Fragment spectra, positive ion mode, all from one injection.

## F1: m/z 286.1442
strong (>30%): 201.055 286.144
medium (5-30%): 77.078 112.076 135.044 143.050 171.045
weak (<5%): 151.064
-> Putatively Piperine (C17H19NO3, [M+H]+): O=C(C=CC=Cc1ccc2c(c1)OCO2)N1CCCCC1 Regioisomers cannot be ruled out by MS2. Observed at 0.5 min.
Fragment ions: 286.144 C17H20NO3+ (precursor); 201.055 C12H9O3+ (*C(=O)C=CC=Cc1ccc2c(c1)OCO2); 171.045 C11H7O2+; 143.050 C10H7O+; 135.044 C8H7O2+; 112.076 C6H10NO+ (*C(=O)N1CCCCC1)

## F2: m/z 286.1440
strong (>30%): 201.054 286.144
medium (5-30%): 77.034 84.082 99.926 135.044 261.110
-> The ion is C17H20NO3+. Observed at 2.5 min.
Fragment ions: 286.144 C17H20NO3+ (precursor); 201.054 C12H9O3+; 135.044 C8H7O2+

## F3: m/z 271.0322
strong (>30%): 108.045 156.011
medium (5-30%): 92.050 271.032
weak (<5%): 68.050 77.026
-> sulfamethizole, Cc1nnc(NS(=O)(=O)c2ccc(N)cc2)s1; C9H10N4O2S2, [M+H]+. No standard was run. Observed at 2.6 min.
Possible structures for C9H10N4O2S2 [M+H]+ (probability): sulfamethizole, Cc1nnc(NS(=O)(=O)c2ccc(N)cc2)s1, p=0.93; none of these, p=0.07
Fragment ions: 271.032 C9H11N4O2S2+ (precursor); 156.011 C6H6NO2S+ (*S(=O)(=O)c1ccc(N)cc1); 108.045 C6H6NO+; 92.050 C6H6N+ (*c1ccc(N)cc1); 68.050 C4H6N+

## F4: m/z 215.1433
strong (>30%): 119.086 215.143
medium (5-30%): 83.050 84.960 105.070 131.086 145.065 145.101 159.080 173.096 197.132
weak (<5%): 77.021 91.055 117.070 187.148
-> The ion is C15H19O+. Observed at 2.7 min.
Fragment ions: 215.143 C15H19O+ (precursor); 197.132 C15H17+; 187.148 C14H19+; 173.096 C12H13O+; 159.080 C11H11O+; 145.101 C11H13+; 145.065 C10H9O+; 131.086 C10H11+; 119.086 C9H11+; 105.070 C8H9+; 91.055 C7H7+; 83.050 C5H7O+

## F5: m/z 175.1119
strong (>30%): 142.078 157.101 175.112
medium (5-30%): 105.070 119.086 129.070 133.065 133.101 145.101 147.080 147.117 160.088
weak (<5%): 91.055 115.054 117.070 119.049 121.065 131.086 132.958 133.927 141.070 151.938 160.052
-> The ion is C12H15O+. Observed at 2.9 min.
Fragment ions: 175.112 C12H15O+ (precursor); 157.101 C12H13+; 147.117 C11H15+; 147.080 C10H11O+; 145.101 C11H13+; 142.078 C11H10+•; 141.070 C11H9+; 133.101 C10H13+; 133.065 C9H9O+; 131.086 C10H11+; 129.070 C10H9+; 121.065 C8H9O+; 119.086 C9H11+; 119.049 C8H7O+; 117.070 C9H9+; 105.070 C8H9+; 91.055 C7H7+

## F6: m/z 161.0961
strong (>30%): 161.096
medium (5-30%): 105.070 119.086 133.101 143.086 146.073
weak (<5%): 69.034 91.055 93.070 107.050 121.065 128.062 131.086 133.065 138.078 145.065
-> The ion is C11H13O+. Observed at 3.2 min.
Fragment ions: 161.096 C11H13O+ (precursor); 146.073 C10H10O+•; 145.065 C10H9O+; 143.086 C11H11+; 133.101 C10H13+; 133.065 C9H9O+; 131.086 C10H11+; 128.062 C10H8+•; 121.065 C8H9O+; 119.086 C9H11+; 107.050 C7H7O+; 105.070 C8H9+; 93.070 C7H9+; 91.055 C7H7+; 69.034 C4H5O+

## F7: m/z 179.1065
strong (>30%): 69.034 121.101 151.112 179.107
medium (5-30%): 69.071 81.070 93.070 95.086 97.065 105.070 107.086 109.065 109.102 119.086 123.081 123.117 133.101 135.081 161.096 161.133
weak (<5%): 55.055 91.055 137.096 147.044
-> Likely formula C11H14O2 ([M+H]+, ion C11H15O2+). Observed at 3.4 min.
Fragment ions: 179.107 C11H15O2+ (precursor); 161.096 C11H13O+; 151.112 C10H15O+; 137.096 C9H13O+; 135.081 C9H11O+; 133.101 C10H13+; 123.117 C9H15+; 123.081 C8H11O+; 121.101 C9H13+; 119.086 C9H11+; 109.102 C8H13+; 109.065 C7H9O+; 107.086 C8H11+; 105.070 C8H9+; 97.065 C6H9O+; 95.086 C7H11+; 93.070 C7H9+; 91.055 C7H7+; 81.070 C6H9+; 69.071 C5H9+; 69.034 C4H5O+

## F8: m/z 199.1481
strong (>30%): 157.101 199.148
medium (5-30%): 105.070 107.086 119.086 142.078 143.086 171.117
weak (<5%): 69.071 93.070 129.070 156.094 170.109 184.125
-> The ion is C15H19+. Observed at 3.4 min.
Fragment ions: 199.148 C15H19+ (precursor); 171.117 C13H15+; 157.101 C12H13+; 143.086 C11H11+; 129.070 C10H9+; 119.086 C9H11+; 107.086 C8H11+; 105.070 C8H9+; 93.070 C7H9+; 69.071 C5H9+

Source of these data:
Organism listed for the study: Homo sapiens
Mass spectrometer: Q Exactive
Study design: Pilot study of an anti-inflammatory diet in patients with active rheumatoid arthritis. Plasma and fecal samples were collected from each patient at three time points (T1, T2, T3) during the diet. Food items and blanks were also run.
Extract: methanol-water (1:1)
Method: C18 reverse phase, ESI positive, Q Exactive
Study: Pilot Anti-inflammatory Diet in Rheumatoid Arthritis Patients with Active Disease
